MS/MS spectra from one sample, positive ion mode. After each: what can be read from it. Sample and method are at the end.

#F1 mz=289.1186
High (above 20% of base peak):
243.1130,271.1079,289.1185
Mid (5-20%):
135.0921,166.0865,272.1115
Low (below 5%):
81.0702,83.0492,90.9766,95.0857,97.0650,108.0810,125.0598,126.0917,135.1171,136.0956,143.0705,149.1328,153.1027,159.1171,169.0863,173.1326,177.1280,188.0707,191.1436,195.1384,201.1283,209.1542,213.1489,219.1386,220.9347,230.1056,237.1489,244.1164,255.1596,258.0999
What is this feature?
Likely formula C15H16N2O4 ([M+H]+, ion C15H17N2O4+). Class: Organooxygen compounds. Retention 218 s.
Peak assignments: 289.1185 = C15H17N2O4+ precursor; 271.1079 = C15H15N2O3+; 243.1130 = C14H15N2O2+; 166.0865 = C9H12NO2+; 153.1027 = C8H13N2O+; 135.0921 = C8H11N2+; 95.0857 = C7H11+; 81.0702 = C6H9+

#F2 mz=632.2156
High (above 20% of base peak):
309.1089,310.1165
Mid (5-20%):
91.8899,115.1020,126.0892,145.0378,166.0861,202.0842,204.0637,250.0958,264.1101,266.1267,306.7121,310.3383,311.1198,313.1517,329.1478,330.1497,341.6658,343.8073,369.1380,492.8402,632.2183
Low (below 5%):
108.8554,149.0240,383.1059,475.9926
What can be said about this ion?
Unknown. Retention 221 s.

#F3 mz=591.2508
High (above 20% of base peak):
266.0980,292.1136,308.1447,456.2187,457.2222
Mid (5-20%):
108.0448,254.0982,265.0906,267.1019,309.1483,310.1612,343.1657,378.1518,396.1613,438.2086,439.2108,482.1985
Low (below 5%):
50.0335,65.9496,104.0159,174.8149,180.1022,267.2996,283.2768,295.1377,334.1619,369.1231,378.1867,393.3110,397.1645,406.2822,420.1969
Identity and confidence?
Likely formula C33H35FN2O7 ([M+H]+, ion C33H36FN2O7+). Class: Pyrroles. Retention 221 s.
Peak assignments: 378.1518 = C23H21FNO3+; 343.1657 = C19H23N2O4+; 310.1612 = C20H21FNO+; 266.0980 = C17H13FNO+; 254.0982 = C16H13FNO+

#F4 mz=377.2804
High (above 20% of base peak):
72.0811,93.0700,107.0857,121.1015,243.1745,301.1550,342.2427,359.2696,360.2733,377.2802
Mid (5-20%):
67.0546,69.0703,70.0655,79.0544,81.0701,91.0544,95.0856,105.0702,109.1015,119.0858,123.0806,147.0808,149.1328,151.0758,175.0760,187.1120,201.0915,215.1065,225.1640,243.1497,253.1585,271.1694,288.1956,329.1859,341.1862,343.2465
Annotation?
Ion formula C22H37N2O3+; adduct and structure open. Retention 222 s.
Peak assignments: 377.2802 = C22H37N2O3+ precursor; 359.2696 = C22H35N2O2+; 342.2427 = C22H32NO2+; 288.1956 = C18H26NO2+; 243.1745 = C17H23O+; 201.0915 = C13H13O2+; 187.1120 = C13H15O+; 175.0760 = C11H11O2+; 151.0758 = C9H11O2+; 149.1328 = C11H17+; 147.0808 = C10H11O+; 123.0806 = C8H11O+; 121.1015 = C9H13+; 119.0858 = C9H11+; 109.1015 = C8H13+; 107.0857 = C8H11+; 105.0702 = C8H9+; 95.0856 = C7H11+; 93.0700 = C7H9+; 91.0544 = C7H7+; 81.0701 = C6H9+; 79.0544 = C6H7+; 72.0811 = C4H10N+; 70.0655 = C4H8N+; 69.0703 = C5H9+; 67.0546 = C5H7+

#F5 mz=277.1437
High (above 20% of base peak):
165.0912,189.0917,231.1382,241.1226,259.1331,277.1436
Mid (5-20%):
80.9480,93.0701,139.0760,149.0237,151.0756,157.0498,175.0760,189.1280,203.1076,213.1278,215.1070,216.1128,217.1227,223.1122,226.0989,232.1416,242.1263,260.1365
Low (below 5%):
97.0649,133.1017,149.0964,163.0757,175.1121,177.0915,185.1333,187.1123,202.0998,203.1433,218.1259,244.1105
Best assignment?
Ion formula C16H21O4+; adduct and structure open. Retention 222 s.
Chance of each structure: CC1=C(C)C(=O)C(CCC2(C)CCC(=O)O2)=C(C)C1=O as [M+H]+, p=0.11; CC(=CCC1=C(C)C(=O)C(C)=C(C)C1=O)CCC(=O)O as [M+H]+, p=0.07; Tocopheronic acid, CC1=C(C)C(=O)C(CCC(C)(O)CCC(=O)O)=C(C)C1=O as [M+H-H2O]+, p=0.06; not listed, p=0.76
Peak assignments: 277.1436 = C16H21O4+ precursor; 259.1331 = C16H19O3+; 241.1226 = C16H17O2+; 231.1382 = C15H19O2+; 223.1122 = C16H15O+; 217.1227 = C14H17O2+; 215.1070 = C14H15O2+; 213.1278 = C15H17O+; 203.1433 = C14H19O+; 203.1076 = C13H15O2+; 189.1280 = C13H17O+; 189.0917 = C12H13O2+; 187.1123 = C13H15O+; 185.1333 = C14H17+; 175.1121 = C12H15O+; 175.0760 = C11H11O2+; 165.0912 = C10H13O2+; 157.0498 = C7H9O4+; 151.0756 = C9H11O2+; 149.0964 = C10H13O+; 149.0237 = C8H5O3+; 139.0760 = C8H11O2+; 133.1017 = C10H13+; 93.0701 = C7H9+

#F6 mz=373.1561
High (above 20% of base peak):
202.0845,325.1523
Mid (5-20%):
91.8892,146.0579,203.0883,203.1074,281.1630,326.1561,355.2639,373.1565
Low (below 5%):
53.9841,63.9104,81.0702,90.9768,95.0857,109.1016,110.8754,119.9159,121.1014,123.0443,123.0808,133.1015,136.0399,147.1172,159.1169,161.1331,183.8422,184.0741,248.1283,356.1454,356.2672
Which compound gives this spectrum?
Unknown. Retention 224 s.

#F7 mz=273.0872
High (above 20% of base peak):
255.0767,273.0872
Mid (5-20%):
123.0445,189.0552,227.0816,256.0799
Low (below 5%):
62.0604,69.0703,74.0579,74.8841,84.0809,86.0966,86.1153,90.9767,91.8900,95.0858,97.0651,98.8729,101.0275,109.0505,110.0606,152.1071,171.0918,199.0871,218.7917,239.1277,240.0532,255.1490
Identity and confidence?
Likely formula C14H12N2O4 ([M+H]+, ion C14H13N2O4+). Retention 226 s.
Peak assignments: 273.0872 = C14H13N2O4+ precursor; 255.0767 = C14H11N2O3+; 240.0532 = C13H8N2O3+•; 227.0816 = C13H11N2O2+; 199.0871 = C12H11N2O+; 189.0552 = C11H9O3+; 123.0445 = C7H7O2+; 97.0651 = C6H9O+

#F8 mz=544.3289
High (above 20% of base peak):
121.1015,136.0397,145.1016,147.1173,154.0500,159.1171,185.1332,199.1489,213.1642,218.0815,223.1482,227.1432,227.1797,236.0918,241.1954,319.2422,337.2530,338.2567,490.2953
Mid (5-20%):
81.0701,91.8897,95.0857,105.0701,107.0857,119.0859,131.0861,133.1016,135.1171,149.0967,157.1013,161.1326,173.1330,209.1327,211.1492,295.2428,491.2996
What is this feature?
Likely formula C31H45NO7 ([M+H]+, ion C31H46NO7+). Class: Steroids and steroid derivatives. Retention 227 s.
Chance of each structure for C31H45NO7 [M+H]+: CC(CCC(=O)Nc1ccc(O)c(C(=O)O)c1)C1CCC2C3C(O)CC4CC(O)CCC4(C)C3CC(O)C12C (in silico), p=0.17; not listed, p=0.83
Peak assignments: 490.2953 = C31H40NO4+; 337.2530 = C24H33O+; 319.2422 = C24H31+; 295.2428 = C22H31+; 241.1954 = C18H25+; 236.0918 = C12H14NO4+; 227.1797 = C17H23+; 227.1432 = C16H19O+; 223.1482 = C17H19+; 218.0815 = C12H12NO3+; 213.1642 = C16H21+; 211.1492 = C16H19+; 209.1327 = C16H17+; 199.1489 = C15H19+; 185.1332 = C14H17+; 173.1330 = C13H17+; 161.1326 = C12H17+; 159.1171 = C12H15+; 157.1013 = C12H13+; 154.0500 = C7H8NO3+; 149.0967 = C10H13O+; 147.1173 = C11H15+; 145.1016 = C11H13+; 136.0397 = C7H6NO2+; 135.1171 = C10H15+; 133.1016 = C10H13+; 131.0861 = C10H11+; 121.1015 = C9H13+; 119.0859 = C9H11+; 107.0857 = C8H11+; 105.0701 = C8H9+; 95.0857 = C7H11+; 81.0701 = C6H9+

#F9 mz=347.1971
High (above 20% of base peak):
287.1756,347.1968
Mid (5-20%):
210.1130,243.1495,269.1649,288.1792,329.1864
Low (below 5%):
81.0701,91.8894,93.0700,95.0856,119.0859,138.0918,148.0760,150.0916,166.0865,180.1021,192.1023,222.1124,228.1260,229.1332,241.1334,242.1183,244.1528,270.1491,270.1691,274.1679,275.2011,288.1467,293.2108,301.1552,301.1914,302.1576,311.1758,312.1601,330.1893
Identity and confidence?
Best ion formula, uncertain: C19H27N2O4+. Retention 228 s.
Peak assignments: 347.1968 = C19H27N2O4+ precursor; 329.1864 = C19H25N2O3+; 311.1758 = C19H23N2O2+; 301.1552 = C17H21N2O3+; 287.1756 = C17H23N2O2+; 275.2011 = C18H27O2+; 269.1649 = C17H21N2O+; 243.1495 = C15H19N2O+; 210.1130 = C11H16NO3+; 192.1023 = C11H14NO2+; 166.0865 = C9H12NO2+; 150.0916 = C9H12NO+; 148.0760 = C9H10NO+

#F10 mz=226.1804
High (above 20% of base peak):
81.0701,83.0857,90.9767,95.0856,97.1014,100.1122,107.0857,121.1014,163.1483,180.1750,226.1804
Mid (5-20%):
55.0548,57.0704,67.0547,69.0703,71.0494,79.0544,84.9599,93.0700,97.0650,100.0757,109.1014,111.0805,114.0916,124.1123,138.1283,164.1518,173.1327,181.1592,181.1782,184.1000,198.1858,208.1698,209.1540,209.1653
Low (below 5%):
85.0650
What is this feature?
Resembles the [M+H-H2O]+ spectrum of FA 13:1;O2 (m/z 227.1642); the precursor differs by +HN -O. That gives C13H24NO2+. The formula is firmer than the structure. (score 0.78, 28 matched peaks). Retention 228 s.
Peak assignments: 226.1804 = C13H24NO2+ precursor; 181.1592 = C12H21O+; 180.1750 = C12H22N+; 163.1483 = C12H19+; 138.1283 = C9H16N+; 124.1123 = C8H14N+; 121.1014 = C9H13+; 114.0916 = C6H12NO+; 111.0805 = C7H11O+; 109.1014 = C8H13+; 107.0857 = C8H11+; 100.0757 = C5H10NO+; 97.1014 = C7H13+; 97.0650 = C6H9O+; 95.0856 = C7H11+; 93.0700 = C7H9+; 85.0650 = C5H9O+; 83.0857 = C6H11+; 81.0701 = C6H9+; 79.0544 = C6H7+; 71.0494 = C4H7O+; 69.0703 = C5H9+; 67.0547 = C5H7+; 57.0704 = C4H9+; 55.0548 = C4H7+

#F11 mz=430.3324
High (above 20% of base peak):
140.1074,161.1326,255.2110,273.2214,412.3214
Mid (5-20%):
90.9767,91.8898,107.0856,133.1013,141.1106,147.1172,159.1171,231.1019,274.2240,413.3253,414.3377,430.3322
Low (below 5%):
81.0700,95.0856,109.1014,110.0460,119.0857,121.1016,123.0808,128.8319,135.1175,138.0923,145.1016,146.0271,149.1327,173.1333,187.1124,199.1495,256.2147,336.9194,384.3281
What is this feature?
Ion formula C27H44NO3+; adduct and structure open. Class: Steroids and steroid derivatives. Retention 231 s.
Peak assignments: 430.3322 = C27H44NO3+ precursor; 412.3214 = C27H42NO2+; 273.2214 = C19H29O+; 255.2110 = C19H27+; 231.1019 = C14H15O3+; 161.1326 = C12H17+; 159.1171 = C12H15+; 149.1327 = C11H17+; 147.1172 = C11H15+; 145.1016 = C11H13+; 140.1074 = C8H14NO+; 135.1175 = C10H15+; 133.1013 = C10H13+; 123.0808 = C8H11O+; 121.1016 = C9H13+; 109.1014 = C8H13+; 107.0856 = C8H11+; 95.0856 = C7H11+

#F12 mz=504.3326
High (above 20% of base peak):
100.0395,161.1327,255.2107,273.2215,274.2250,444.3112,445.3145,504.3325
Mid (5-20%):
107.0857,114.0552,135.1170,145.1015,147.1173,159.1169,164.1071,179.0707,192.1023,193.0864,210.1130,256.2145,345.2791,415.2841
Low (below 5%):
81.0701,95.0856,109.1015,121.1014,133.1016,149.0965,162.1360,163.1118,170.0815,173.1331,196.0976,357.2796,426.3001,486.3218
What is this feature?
Ion formula C29H46NO6+; adduct and structure open. Class: Steroids and steroid derivatives. Retention 231 s.
Peak assignments: 504.3325 = C29H46NO6+ precursor; 444.3112 = C27H42NO4+; 415.2841 = C26H39O4+; 345.2791 = C23H37O2+; 273.2215 = C19H29O+; 255.2107 = C19H27+; 210.1130 = C11H16NO3+; 193.0864 = C11H13O3+; 192.1023 = C11H14NO2+; 179.0707 = C10H11O3+; 170.0815 = C8H12NO3+; 164.1071 = C10H14NO+; 163.1118 = C11H15O+; 161.1327 = C12H17+; 159.1169 = C12H15+; 149.0965 = C10H13O+; 147.1173 = C11H15+; 145.1015 = C11H13+; 135.1170 = C10H15+; 133.1016 = C10H13+; 121.1014 = C9H13+; 114.0552 = C5H8NO2+; 107.0857 = C8H11+; 100.0395 = C4H6NO2+; 95.0856 = C7H11+

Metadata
Organism or sample type: Homo sapiens
Acquired on: Q Exactive
Preparation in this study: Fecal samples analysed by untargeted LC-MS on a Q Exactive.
Material: feces
Clinical group: inflammatory bowel disease
Study: IBD Stool Samples Metabolomics
MassIVE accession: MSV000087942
